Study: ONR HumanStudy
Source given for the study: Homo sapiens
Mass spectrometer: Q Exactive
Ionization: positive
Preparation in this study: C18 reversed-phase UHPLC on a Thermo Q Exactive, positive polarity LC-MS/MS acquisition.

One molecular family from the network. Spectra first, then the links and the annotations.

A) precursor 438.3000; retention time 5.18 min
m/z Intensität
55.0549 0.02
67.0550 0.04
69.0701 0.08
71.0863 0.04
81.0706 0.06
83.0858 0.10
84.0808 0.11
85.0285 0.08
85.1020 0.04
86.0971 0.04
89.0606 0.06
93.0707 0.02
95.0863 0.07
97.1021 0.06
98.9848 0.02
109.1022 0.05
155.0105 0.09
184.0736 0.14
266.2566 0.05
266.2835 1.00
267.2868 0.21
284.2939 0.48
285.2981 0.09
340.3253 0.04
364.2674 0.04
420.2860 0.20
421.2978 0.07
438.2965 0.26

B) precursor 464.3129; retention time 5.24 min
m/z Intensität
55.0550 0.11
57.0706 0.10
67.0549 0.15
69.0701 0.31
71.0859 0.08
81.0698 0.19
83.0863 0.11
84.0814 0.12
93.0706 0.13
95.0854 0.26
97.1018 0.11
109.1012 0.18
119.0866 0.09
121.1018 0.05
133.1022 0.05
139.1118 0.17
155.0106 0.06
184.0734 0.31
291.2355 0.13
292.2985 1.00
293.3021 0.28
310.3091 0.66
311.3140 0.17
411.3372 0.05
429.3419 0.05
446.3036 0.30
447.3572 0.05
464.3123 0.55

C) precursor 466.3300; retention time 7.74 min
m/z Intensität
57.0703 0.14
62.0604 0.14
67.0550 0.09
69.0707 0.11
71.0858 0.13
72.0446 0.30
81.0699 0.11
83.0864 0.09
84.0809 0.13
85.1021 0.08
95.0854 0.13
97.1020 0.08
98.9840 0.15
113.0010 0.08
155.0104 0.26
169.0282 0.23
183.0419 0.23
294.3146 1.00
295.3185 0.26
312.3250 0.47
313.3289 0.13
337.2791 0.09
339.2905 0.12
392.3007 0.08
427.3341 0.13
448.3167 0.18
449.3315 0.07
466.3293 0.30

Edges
B vs A: delta m/z 26.0129, +C2H2
C vs A: delta m/z 28.0300, +C2H4

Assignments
A: [M+H]+ of C21H44NO6P. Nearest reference: LPE O-16:1; the fit is partial.
B: Propagated from A (+C2H2): C23H46NO6P as [M+H]+. Probably C2H2 more (two carbons and a double bond); the site is not known.
C: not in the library; C23H48NO6P as [M+H]+, related to A by +C2H4. Suggests C2H4 more (chain two carbons longer, or two methyls).
